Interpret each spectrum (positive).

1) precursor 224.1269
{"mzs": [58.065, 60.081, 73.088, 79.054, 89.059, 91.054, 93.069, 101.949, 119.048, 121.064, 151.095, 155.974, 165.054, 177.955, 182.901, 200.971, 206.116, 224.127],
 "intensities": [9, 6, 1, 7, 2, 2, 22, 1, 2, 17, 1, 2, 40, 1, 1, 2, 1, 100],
 "ion": ["C3H8N+ loss of C9H10O3", "C3H10N+ loss of C9H8O3", "", "C6H7+ loss of C6H11NO3", "", "C7H7+ loss of C5H11NO3", "C7H9+ loss of C5H9NO3", "", "C8H7O+ loss of C4H11NO2", "C8H9O+ loss of C4H9NO2", "", "", "C9H9O3+ loss of C3H9N", "", "", "", "", "precursor"]}
Which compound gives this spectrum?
Ion formula C12H18NO3+; adduct and structure open. Confidence 1.00. It comes off at 5.9 min.

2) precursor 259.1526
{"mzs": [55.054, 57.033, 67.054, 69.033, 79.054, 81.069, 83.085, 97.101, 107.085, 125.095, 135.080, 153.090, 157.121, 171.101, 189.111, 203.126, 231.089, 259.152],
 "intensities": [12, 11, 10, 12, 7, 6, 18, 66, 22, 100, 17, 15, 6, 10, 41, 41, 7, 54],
 "ion": ["C4H7+", "C3H5O+", "C5H7+ loss of C8H16O5", "C4H5O+ loss of C9H18O4", "C6H7+ loss of C7H16O5", "C6H9+ loss of C7H14O5", "C6H11+ loss of C7H12O5", "C7H13+ loss of C6H10O5", "C8H11+ loss of C5H12O5", "C8H13O+ loss of C5H10O4", "C9H11O+ loss of C4H12O4", "C9H13O2+ loss of C4H10O3", "C9H17O2+ loss of C4H6O3", "", "", "C10H19O4+ loss of C3H4O", "", "precursor"]}
Identity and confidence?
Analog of Diethyl 2-methyl-3-oxosuccinate (CCOC(=O)C(=O)C(C)C(=O)OCC); mass difference +56.0626, +C4H8. So [M+H]+ of C13H22O5. The formula is firmer than the structure. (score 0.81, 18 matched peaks). It comes off at 5.8 min.

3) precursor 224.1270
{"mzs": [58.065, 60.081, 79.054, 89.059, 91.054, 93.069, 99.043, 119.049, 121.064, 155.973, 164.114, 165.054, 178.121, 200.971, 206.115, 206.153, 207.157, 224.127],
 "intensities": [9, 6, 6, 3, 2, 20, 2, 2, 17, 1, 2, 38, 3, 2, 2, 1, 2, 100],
 "ion": ["C3H8N+ loss of C9H10O3", "C3H10N+ loss of C9H8O3", "C6H7+ loss of C6H11NO3", "", "C7H7+ loss of C5H11NO3", "C7H9+ loss of C5H9NO3", "C5H7O2+ loss of C7H11NO", "C8H7O+ loss of C4H11NO2", "C8H9O+ loss of C4H9NO2", "", "", "C9H9O3+ loss of C3H9N", "C11H16NO+ loss of CH2O2", "", "", "", "", "precursor"]}
Best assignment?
Ion formula C12H18NO3+; adduct and structure open. Confidence 1.00. It comes off at 5.6 min.

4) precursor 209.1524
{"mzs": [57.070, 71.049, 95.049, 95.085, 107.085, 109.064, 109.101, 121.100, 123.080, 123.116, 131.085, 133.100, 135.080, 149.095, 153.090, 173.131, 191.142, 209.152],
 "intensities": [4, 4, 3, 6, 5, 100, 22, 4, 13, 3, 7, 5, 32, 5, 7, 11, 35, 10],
 "ion": ["", "C4H7O+ loss of C9H14O", "", "C7H11+ loss of C6H10O2", "C8H11+ loss of C5H10O2", "C7H9O+ loss of C6H12O", "C8H13+ loss of C5H8O2", "", "C8H11O+ loss of C5H10O", "", "C10H11+ loss of C3H10O2", "C10H13+ loss of C3H8O2", "C9H11O+ loss of C4H10O", "C10H13O+ loss of C3H8O", "C9H13O2+ loss of C4H8", "C13H17+ loss of 2 H2O", "C13H19O+ loss of H2O", "precursor"]}
Which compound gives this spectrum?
Likely formula C13H20O2 ([M+H]+, ion C13H21O2+). Confidence 0.84. It comes off at 6.0 min.

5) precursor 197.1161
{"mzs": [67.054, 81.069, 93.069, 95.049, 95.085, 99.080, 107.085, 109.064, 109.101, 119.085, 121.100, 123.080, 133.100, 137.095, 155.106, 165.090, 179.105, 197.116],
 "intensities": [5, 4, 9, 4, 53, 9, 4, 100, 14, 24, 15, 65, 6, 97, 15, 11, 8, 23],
 "ion": ["C5H7+ loss of C6H10O3", "C6H9+ loss of C5H8O3", "C7H9+ loss of C4H8O3", "C6H7O+ loss of C5H10O2", "C7H11+ loss of C4H6O3", "C6H11O+ loss of C5H6O2", "C8H11+ loss of C3H6O3", "C7H9O+ loss of C4H8O2", "C8H13+ loss of C3H4O3", "C9H11+ loss of C2H6O3", "C9H13+ loss of C2H4O3", "C8H11O+ loss of C3H6O2", "C10H13+ loss of CH2O2 + H2O", "C9H13O+ loss of C2H4O2", "C9H15O2+ loss of C2H2O", "C10H13O2+ loss of CH4O", "C11H15O2+ loss of H2O", "precursor"]}
Annotation?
Ion formula C11H17O3+; adduct and structure open. Confidence 1.00. It comes off at 5.7 min.

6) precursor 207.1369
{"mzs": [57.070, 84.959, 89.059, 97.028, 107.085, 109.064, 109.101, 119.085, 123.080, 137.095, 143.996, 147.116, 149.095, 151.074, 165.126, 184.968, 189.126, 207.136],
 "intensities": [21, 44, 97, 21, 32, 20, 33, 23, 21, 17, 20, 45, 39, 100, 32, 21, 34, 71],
 "ion": ["C4H9+ loss of C9H10O2", "", "", "C5H5O2+ loss of C8H14", "C8H11+ loss of C5H8O2", "C7H9O+ loss of C6H10O", "C8H13+ loss of C5H6O2", "C9H11+ loss of C4H8O2", "C8H11O+ loss of C5H8O", "C9H13O+ loss of C4H6O", "", "C11H15+ loss of C2H4O2", "C10H13O+ loss of C3H6O", "C9H11O2+ loss of C4H8", "C11H17O+ loss of C2H2O", "", "C13H17O+ loss of H2O", "precursor"]}
Identity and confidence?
Ion formula C13H19O2+; adduct and structure open. Confidence 1.00. It comes off at 5.6 min.

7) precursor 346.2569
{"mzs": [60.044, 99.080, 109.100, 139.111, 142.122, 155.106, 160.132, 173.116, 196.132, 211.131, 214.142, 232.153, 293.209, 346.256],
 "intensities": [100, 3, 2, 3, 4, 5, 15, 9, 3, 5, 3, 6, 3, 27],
 "ion": ["C2H6NO+", "", "", "", "", "C9H15O2+ loss of C9H21NO3", "C8H18NO2+ loss of C10H18O3", "C9H17O3+ loss of C9H19NO2", "", "", "", "C11H22NO4+ loss of C7H14O", "", "precursor"]}
Best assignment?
Formula only (level 4): ion C18H36NO5+; adduct uncertain. It comes off at 6.0 min.

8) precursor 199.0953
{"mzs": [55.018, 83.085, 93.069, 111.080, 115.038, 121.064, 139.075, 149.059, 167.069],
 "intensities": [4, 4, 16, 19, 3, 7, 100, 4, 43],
 "ion": ["C3H3O+ loss of C7H12O3", "C6H11+ loss of C4H4O4", "C7H9+ loss of C3H6O4", "C7H11O+ loss of C3H4O3", "", "C8H9O+ loss of C2H6O3", "C8H11O2+ loss of C2H4O2", "C9H9O2+ loss of CH6O2", "C9H11O3+ loss of CH4O"]}
Which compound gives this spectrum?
Ion formula C10H15O4+; adduct and structure open. Confidence 1.00. It comes off at 5.7 min.

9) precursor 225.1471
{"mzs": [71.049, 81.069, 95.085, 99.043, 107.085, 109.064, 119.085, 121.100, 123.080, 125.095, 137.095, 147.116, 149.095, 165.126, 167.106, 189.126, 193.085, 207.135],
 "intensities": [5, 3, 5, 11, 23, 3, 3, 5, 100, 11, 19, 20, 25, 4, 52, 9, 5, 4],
 "ion": ["C4H7O+ loss of C9H14O2", "", "C7H11+ loss of C6H10O3", "C5H7O2+ loss of C8H14O", "C8H11+ loss of C5H10O3", "", "", "C9H13+ loss of C4H8O3", "C8H11O+ loss of C5H10O2", "C8H13O+ loss of C5H8O2", "C9H13O+ loss of C4H8O2", "C11H15+ loss of C2H6O3", "C10H13O+ loss of C3H8O2", "", "C10H15O2+ loss of C3H6O", "C13H17O+ loss of 2 H2O", "", ""]}
Best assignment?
Ion formula C13H21O3+; adduct and structure open. Confidence 1.00. It comes off at 5.8 min.

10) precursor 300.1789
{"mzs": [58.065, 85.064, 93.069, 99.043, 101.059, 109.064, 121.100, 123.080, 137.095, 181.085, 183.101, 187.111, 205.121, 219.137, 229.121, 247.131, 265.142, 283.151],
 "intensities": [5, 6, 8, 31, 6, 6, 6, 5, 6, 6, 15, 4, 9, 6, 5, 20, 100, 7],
 "ion": ["", "C5H9O+", "C7H9+", "C5H7O2+", "C5H9O2+ loss of C10H17NO3", "C7H9O+ loss of C8H17NO4", "C9H13+ loss of C6H13NO5", "C8H11O+ loss of C7H15NO4", "C9H13O+ loss of C6H13NO4", "C10H13O3+ loss of C5H13NO2", "C10H15O3+ loss of C5H11NO2", "C13H15O+ loss of C2H11NO4", "C13H17O2+ loss of C2H9NO3", "C14H19O2+ loss of CH7NO3", "C15H17O2+ loss of H9NO3", "C15H19O3+ loss of 2 H2O + NH3", "C15H21O4+ loss of H2O + NH3", ""]}
Best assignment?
Ion formula C15H26NO5+; adduct and structure open. Confidence 1.00. It comes off at 5.7 min.

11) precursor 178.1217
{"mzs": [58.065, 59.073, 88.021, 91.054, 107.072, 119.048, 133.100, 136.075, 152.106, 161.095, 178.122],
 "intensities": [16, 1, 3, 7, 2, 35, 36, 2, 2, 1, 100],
 "ion": ["C3H8N+ loss of C8H8O", "", "", "C7H7+ loss of C4H9NO", "", "C8H7O+ loss of C3H9N", "C10H13+ loss of CH3NO", "C8H10NO+ loss of C3H6", "C9H14NO+ loss of C2H2", "", "precursor"]}
Best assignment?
Ion formula C11H16NO+; adduct and structure open. Confidence 1.00. It comes off at 5.9 min.
Possible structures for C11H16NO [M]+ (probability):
  (3-formylphenyl)methyl-trimethylazanium, C[N+](C)(C)Cc1cccc(C=O)c1 (0.08)
  (2-formylphenyl)methyl-trimethylazanium, C[N+](C)(C)Cc1ccccc1C=O (0.05)
  none of these (0.87)

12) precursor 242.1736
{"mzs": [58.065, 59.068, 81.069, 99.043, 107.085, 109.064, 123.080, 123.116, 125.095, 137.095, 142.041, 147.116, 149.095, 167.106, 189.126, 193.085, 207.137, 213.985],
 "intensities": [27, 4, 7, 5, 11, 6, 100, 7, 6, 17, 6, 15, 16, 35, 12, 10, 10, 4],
 "ion": ["", "", "C6H9+ loss of C7H15NO3", "C5H7O2+ loss of C8H17NO", "C8H11+ loss of C5H13NO3", "C7H9O+ loss of C6H15NO2", "C8H11O+ loss of C5H13NO2", "C9H15+ loss of C4H9NO3", "C8H13O+ loss of C5H11NO2", "C9H13O+ loss of C4H11NO2", "", "C11H15+ loss of C2H9NO3", "C10H13O+ loss of C3H11NO2", "C10H15O2+ loss of C3H9NO", "C13H17O+ loss of 2 H2O + NH3", "", "C13H19O2+ loss of H2O + NH3", ""]}
Which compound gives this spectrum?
Ion formula C13H24NO3+; adduct and structure open. Confidence 1.00. It comes off at 5.8 min.

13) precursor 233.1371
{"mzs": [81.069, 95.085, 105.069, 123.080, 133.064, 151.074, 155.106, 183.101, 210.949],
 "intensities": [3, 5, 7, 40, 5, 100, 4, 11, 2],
 "ion": ["", "C7H11+ loss of C4H10O5", "C8H9+ loss of C3H12O5", "C8H11O+ loss of C3H10O4", "C9H9O+ loss of C2H12O4", "C9H11O2+ loss of C2H10O3", "", "C10H15O3+ loss of CH6O2", ""]}
What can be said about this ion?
Likely formula C11H20O5 ([M+H]+, ion C11H21O5+). Confidence 0.98. It comes off at 5.7 min.

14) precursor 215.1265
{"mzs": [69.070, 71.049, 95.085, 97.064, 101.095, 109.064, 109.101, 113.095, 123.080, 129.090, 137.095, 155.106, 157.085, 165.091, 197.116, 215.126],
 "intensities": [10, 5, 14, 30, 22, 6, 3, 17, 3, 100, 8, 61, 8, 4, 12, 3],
 "ion": ["C5H9+ loss of C6H10O4", "C4H7O+ loss of C7H12O3", "C7H11+ loss of C4H8O4", "C6H9O+ loss of C5H10O3", "C6H13O+ loss of C5H6O3", "C7H9O+ loss of C4H10O3", "", "C7H13O+ loss of C4H6O3", "", "C7H13O2+ loss of C4H6O2", "C9H13O+ loss of C2H6O3", "C9H15O2+ loss of C2H4O2", "C8H13O3+ loss of C3H6O", "C10H13O2+ loss of CH6O2", "C11H17O3+ loss of H2O", "precursor"]}
Identity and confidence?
Ion formula C11H19O4+; adduct and structure open. Confidence 0.99. It comes off at 5.8 min.

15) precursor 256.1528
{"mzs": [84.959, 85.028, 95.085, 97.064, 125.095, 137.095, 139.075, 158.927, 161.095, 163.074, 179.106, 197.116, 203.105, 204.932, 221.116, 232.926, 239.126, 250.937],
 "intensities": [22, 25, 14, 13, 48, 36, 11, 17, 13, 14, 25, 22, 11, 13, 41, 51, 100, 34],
 "ion": ["", "C4H5O2+ loss of C9H17NO2", "C7H11+ loss of C6H11NO4", "C6H9O+ loss of C7H13NO3", "C8H13O+ loss of C5H9NO3", "C9H13O+ loss of C4H9NO3", "C8H11O2+ loss of C5H11NO2", "", "C11H13O+ loss of C2H9NO3", "C10H11O2+ loss of C3H11NO2", "C11H15O2+ loss of C2H7NO2", "C11H17O3+ loss of C2H5NO", "C13H15O2+ loss of 2 H2O + NH3", "", "C13H17O3+ loss of H2O + NH3", "", "C13H19O4+ loss of NH3", ""]}
Which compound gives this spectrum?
Likely formula C13H18O4 ([M+NH4]+, ion C13H22NO4+). Confidence 0.99. It comes off at 5.7 min.

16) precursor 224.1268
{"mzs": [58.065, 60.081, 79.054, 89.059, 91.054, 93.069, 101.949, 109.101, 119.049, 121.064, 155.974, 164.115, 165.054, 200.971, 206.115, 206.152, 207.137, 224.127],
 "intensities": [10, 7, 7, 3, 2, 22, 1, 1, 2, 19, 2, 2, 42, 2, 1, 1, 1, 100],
 "ion": ["C3H8N+ loss of C9H10O3", "C3H10N+ loss of C9H8O3", "C6H7+ loss of C6H11NO3", "", "", "C7H9+ loss of C5H9NO3", "", "", "C8H7O+ loss of C4H11NO2", "C8H9O+ loss of C4H9NO2", "", "", "C9H9O3+ loss of C3H9N", "", "", "", "", "precursor"]}
What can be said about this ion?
Ion formula C12H18NO3+; adduct and structure open. Confidence 1.00. It comes off at 5.7 min.

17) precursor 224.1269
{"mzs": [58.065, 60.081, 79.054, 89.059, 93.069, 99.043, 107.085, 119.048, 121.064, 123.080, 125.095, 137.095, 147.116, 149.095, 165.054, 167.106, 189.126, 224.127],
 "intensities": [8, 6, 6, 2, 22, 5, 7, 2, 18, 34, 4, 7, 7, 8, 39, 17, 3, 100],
 "ion": ["C3H8N+ loss of C9H10O3", "C3H10N+ loss of C9H8O3", "C6H7+ loss of C6H11NO3", "", "C7H9+ loss of C5H9NO3", "C5H7O2+ loss of C7H11NO", "C8H11+ loss of C4H7NO3", "C8H7O+ loss of C4H11NO2", "C8H9O+ loss of C4H9NO2", "C8H11O+ loss of C4H7NO2", "C8H13O+ loss of C4H5NO2", "C9H13O+ loss of C3H5NO2", "C11H15+ loss of CH3NO3", "C10H13O+ loss of C2H5NO2", "C9H9O3+ loss of C3H9N", "C10H15O2+ loss of C2H3NO", "", "precursor"]}
Which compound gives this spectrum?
Ion formula C12H18NO3+; adduct and structure open. Confidence 0.94. It comes off at 5.8 min.

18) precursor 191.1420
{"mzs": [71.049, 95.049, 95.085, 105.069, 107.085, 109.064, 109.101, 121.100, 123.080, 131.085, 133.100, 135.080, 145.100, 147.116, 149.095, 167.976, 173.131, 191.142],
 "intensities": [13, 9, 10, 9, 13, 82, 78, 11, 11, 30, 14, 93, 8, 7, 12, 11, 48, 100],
 "ion": ["C4H7O+ loss of C9H12", "C6H7O+ loss of C7H12", "C7H11+ loss of C6H8O", "C8H9+ loss of C5H10O", "C8H11+ loss of C5H8O", "C7H9O+ loss of C6H10", "C8H13+ loss of C5H6O", "C9H13+ loss of C4H6O", "C8H11O+ loss of C5H8", "C10H11+ loss of C3H8O", "C10H13+ loss of C3H6O", "C9H11O+ loss of C4H8", "C11H13+ loss of C2H6O", "C11H15+ loss of C2H4O", "C10H13O+ loss of C3H6", "", "C13H17+ loss of H2O", "precursor"]}
Annotation?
Ion formula C13H19O+; adduct and structure open. Confidence 1.00. It comes off at 6.0 min.

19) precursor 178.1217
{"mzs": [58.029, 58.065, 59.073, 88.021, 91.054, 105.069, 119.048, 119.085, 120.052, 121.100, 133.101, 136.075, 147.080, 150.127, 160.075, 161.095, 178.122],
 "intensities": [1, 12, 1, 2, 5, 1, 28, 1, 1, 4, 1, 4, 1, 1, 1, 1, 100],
 "ion": ["", "C3H8N+ loss of C8H8O", "", "", "C7H7+ loss of C4H9NO", "", "C8H7O+ loss of C3H9N", "", "", "C9H13+ loss of C2H3NO", "C10H13+ loss of CH3NO", "C8H10NO+ loss of C3H6", "", "C10H16N+ loss of CO", "", "", "precursor"]}
What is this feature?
Ion formula C11H16NO+; adduct and structure open. Confidence 1.00. It comes off at 5.7 min.
Possible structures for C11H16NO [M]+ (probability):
  (3-formylphenyl)methyl-trimethylazanium, C[N+](C)(C)Cc1cccc(C=O)c1 (0.17)
  (2-formylphenyl)methyl-trimethylazanium, C[N+](C)(C)Cc1ccccc1C=O (0.17)
  trimethyl(phenacyl)azanium, C[N+](C)(C)CC(=O)c1ccccc1 (0.16)
  (4-formylphenyl)methyl-trimethylazanium, C[N+](C)(C)Cc1ccc(C=O)cc1 (0.04)
  none of these (0.46)

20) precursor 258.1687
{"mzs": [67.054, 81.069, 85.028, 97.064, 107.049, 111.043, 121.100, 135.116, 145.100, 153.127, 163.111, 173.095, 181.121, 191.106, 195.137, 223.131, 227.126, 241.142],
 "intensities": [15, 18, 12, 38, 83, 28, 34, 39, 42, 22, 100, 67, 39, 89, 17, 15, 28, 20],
 "ion": ["C5H7+ loss of C8H17NO4", "C6H9+ loss of C7H15NO4", "C4H5O2+ loss of C9H19NO2", "C6H9O+ loss of C7H15NO3", "C7H7O+ loss of C6H17NO3", "C6H7O2+ loss of C7H17NO2", "C9H13+ loss of C4H11NO4", "C10H15+ loss of C3H9NO4", "C11H13+ loss of C2H11NO4", "C10H17O+ loss of C3H7NO3", "C11H15O+ loss of C2H9NO3", "C12H13O+ loss of CH11NO3", "C11H17O2+ loss of C2H7NO2", "C12H15O2+ loss of CH9NO2", "C12H19O2+ loss of CH5NO2", "C13H19O3+ loss of H2O + NH3", "C12H19O4+ loss of CH5N", "C13H21O4+ loss of NH3"]}
Best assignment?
Ion formula C13H24NO4+; adduct and structure open. Confidence 1.00. It comes off at 5.6 min.

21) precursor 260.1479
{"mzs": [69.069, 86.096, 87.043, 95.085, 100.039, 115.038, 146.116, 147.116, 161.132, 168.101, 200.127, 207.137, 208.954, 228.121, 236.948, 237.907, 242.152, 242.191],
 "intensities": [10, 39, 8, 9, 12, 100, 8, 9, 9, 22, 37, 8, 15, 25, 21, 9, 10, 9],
 "ion": ["C5H9+ loss of C7H13NO5", "C5H12N+ loss of C7H10O5", "C4H7O2+ loss of C8H15NO3", "C7H11+ loss of C5H11NO5", "C4H6NO2+ loss of C8H16O3", "C5H7O3+ loss of C7H15NO2", "C7H16NO2+ loss of C5H6O3", "C11H15+ loss of CH7NO5", "", "C9H14NO2+ loss of C3H8O3", "C10H18NO3+ loss of C2H4O2", "", "", "C11H18NO4+ loss of CH4O", "", "", "", ""]}
Annotation?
Likely formula C12H21NO5 ([M+H]+, ion C12H22NO5+). Confidence 0.92. It comes off at 5.9 min.
Possible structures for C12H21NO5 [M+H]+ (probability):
  CCC(C)C(NC(=O)CCC(=O)OC)C(=O)OC (0.45)
  none of these (0.55)

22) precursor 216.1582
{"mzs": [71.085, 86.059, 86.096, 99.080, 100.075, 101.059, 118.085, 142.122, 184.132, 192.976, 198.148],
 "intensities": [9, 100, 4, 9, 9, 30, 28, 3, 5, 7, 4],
 "ion": ["C5H11+ loss of C6H11NO3", "C4H8NO+ loss of C7H14O2", "", "C6H11O+ loss of C5H11NO2", "C5H10NO+ loss of C6H12O2", "C5H9O2+ loss of C6H13NO", "C5H12NO2+ loss of C6H10O", "", "C10H18NO2+ loss of CH4O", "", ""]}
What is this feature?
Likely formula C11H21NO3 ([M+H]+, ion C11H22NO3+). Class: Carboxylic acids and derivatives. Confidence 0.96. It comes off at 6.0 min.
Possible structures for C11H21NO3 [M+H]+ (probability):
  Val-C6:0, CCCCCC(=O)NC(C(=O)O)C(C)C (0.16)
  none of these (0.84)

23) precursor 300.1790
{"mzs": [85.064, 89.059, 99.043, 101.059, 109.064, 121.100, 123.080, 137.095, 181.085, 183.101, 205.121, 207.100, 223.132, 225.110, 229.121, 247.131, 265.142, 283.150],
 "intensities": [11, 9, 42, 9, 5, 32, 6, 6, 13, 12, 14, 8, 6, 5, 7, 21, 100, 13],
 "ion": ["C5H9O+", "C4H9O2+", "C5H7O2+", "C5H9O2+ loss of C10H17NO3", "C7H9O+ loss of C8H17NO4", "C9H13+ loss of C6H13NO5", "C8H11O+ loss of C7H15NO4", "C9H13O+ loss of C6H13NO4", "C10H13O3+ loss of C5H13NO2", "C10H15O3+ loss of C5H11NO2", "C13H17O2+ loss of C2H9NO3", "C12H15O3+ loss of C3H11NO2", "C13H19O3+ loss of C2H7NO2", "C12H17O4+ loss of C3H9NO", "C15H17O2+ loss of H9NO3", "C15H19O3+ loss of 2 H2O + NH3", "C15H21O4+ loss of H2O + NH3", ""]}
Which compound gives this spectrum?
Ion formula C15H26NO5+; adduct and structure open. Confidence 1.00. It comes off at 5.9 min.

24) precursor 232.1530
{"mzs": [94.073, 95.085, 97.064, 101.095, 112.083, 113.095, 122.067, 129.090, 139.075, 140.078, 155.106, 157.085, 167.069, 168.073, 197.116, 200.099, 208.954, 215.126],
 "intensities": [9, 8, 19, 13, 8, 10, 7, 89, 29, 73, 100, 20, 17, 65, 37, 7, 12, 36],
 "ion": ["", "C7H11+ loss of C4H11NO4", "C6H9O+ loss of C5H13NO3", "C6H13O+ loss of C5H9NO3", "", "C7H13O+ loss of C4H9NO3", "", "C7H13O2+ loss of C4H9NO2", "C8H11O2+ loss of C3H11NO2", "", "C9H15O2+ loss of C2H7NO2", "C8H13O3+ loss of C3H9NO", "", "", "C11H17O3+ loss of H2O + NH3", "", "", "C11H19O4+ loss of NH3"]}
What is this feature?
Likely formula C11H18O4 ([M+NH4]+, ion C11H22NO4+). Confidence 0.98. It comes off at 5.7 min.

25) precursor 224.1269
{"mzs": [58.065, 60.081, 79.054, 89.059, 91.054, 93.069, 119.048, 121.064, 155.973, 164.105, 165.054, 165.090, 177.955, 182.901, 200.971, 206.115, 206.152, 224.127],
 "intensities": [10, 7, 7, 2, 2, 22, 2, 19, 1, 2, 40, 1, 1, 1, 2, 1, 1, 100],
 "ion": ["C3H8N+ loss of C9H10O3", "C3H10N+ loss of C9H8O3", "C6H7+ loss of C6H11NO3", "", "C7H7+ loss of C5H11NO3", "C7H9+ loss of C5H9NO3", "C8H7O+ loss of C4H11NO2", "C8H9O+ loss of C4H9NO2", "", "", "C9H9O3+ loss of C3H9N", "", "", "", "", "", "", "precursor"]}
Identity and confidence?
Ion formula C12H18NO3+; adduct and structure open. Confidence 1.00. It comes off at 6.0 min.

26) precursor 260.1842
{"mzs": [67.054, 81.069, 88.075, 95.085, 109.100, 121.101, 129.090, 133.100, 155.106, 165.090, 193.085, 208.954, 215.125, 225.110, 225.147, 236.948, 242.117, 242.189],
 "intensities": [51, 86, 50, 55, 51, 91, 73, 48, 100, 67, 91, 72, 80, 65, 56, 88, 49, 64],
 "ion": ["C5H7+ loss of C8H19NO4", "C6H9+ loss of C7H17NO4", "C4H10NO+ loss of C9H16O3", "C7H11+ loss of C6H15NO4", "C8H13+ loss of C5H13NO4", "C9H13+ loss of C4H13NO4", "C7H13O2+ loss of C6H13NO2", "C10H13+ loss of C3H13NO4", "C9H15O2+ loss of C4H11NO2", "C10H13O2+ loss of C3H13NO2", "", "", "", "", "C13H21O3+ loss of H2O + NH3", "", "", ""]}
Annotation?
Ion formula C13H26NO4+; adduct and structure open. This ion alone may not settle the call. Confidence 0.95. It comes off at 5.7 min.

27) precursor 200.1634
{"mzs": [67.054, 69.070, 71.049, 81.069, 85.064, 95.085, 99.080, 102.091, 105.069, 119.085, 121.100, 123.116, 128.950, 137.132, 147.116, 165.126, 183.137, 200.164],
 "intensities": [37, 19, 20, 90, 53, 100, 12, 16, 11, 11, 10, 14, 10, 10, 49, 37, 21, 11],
 "ion": ["C5H7+ loss of C6H15NO2", "C5H9+ loss of C6H13NO2", "C4H7O+ loss of C7H15NO", "C6H9+ loss of C5H13NO2", "C5H9O+ loss of C6H13NO", "C7H11+ loss of C4H11NO2", "C6H11O+ loss of C5H11NO", "C5H12NO+ loss of C6H10O", "C8H9+ loss of C3H13NO2", "C9H11+ loss of C2H11NO2", "C9H13+ loss of C2H9NO2", "C9H15+ loss of C2H7NO2", "", "C10H17+ loss of CH5NO2", "C11H15+ loss of 2 H2O + NH3", "C11H17O+ loss of H2O + NH3", "C11H19O2+ loss of NH3", "precursor"]}
What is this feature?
Ion formula C11H22NO2+; adduct and structure open. Confidence 0.96. It comes off at 6.0 min.

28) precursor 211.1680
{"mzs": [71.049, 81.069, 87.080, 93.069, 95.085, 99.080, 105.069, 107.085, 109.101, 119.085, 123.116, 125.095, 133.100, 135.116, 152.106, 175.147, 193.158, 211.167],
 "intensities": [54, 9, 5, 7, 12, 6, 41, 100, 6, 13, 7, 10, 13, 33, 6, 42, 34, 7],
 "ion": ["C4H7O+ loss of C9H16O", "C6H9+ loss of C7H14O2", "C5H11O+ loss of C8H12O", "C7H9+ loss of C6H14O2", "C7H11+ loss of C6H12O2", "C6H11O+ loss of C7H12O", "C8H9+ loss of C5H14O2", "C8H11+ loss of C5H12O2", "C8H13+ loss of C5H10O2", "", "C9H15+ loss of C4H8O2", "C8H13O+ loss of C5H10O", "C10H13+ loss of C3H10O2", "C10H15+ loss of C3H8O2", "", "C13H19+ loss of 2 H2O", "C13H21O+ loss of H2O", "precursor"]}
Annotation?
Ion formula C13H23O2+; adduct and structure open. Confidence 1.00. It comes off at 6.0 min.

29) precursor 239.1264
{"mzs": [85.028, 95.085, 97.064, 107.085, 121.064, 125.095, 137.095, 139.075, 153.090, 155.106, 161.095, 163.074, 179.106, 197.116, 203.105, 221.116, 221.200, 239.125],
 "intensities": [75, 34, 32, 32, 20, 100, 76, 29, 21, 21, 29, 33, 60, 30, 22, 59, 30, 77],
 "ion": ["C4H5O2+ loss of C9H14O2", "C7H11+ loss of C6H8O4", "C6H9O+ loss of C7H10O3", "C8H11+ loss of C5H8O4", "C8H9O+ loss of C5H10O3", "C8H13O+ loss of C5H6O3", "C9H13O+ loss of C4H6O3", "C8H11O2+ loss of C5H8O2", "C9H13O2+ loss of C4H6O2", "C9H15O2+ loss of C4H4O2", "C11H13O+ loss of C2H6O3", "C10H11O2+ loss of C3H8O2", "C11H15O2+ loss of C2H4O2", "C11H17O3+ loss of C2H2O", "C13H15O2+ loss of 2 H2O", "C13H17O3+ loss of H2O", "", "precursor"]}
Annotation?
Likely formula C13H18O4 ([M+H]+, ion C13H19O4+). Confidence 0.95. It comes off at 5.9 min.

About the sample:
Listed for the study as a whole: environmental samples, Synechococcus
MS platform: Q Exactive Plus
Preparation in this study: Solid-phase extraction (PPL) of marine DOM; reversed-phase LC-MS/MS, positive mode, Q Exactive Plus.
Material: algal extract
Method: positive mode MS2, Q Exactive Plus
Project: DOM Inter-Laboratory-LCMS-2021-Lab030
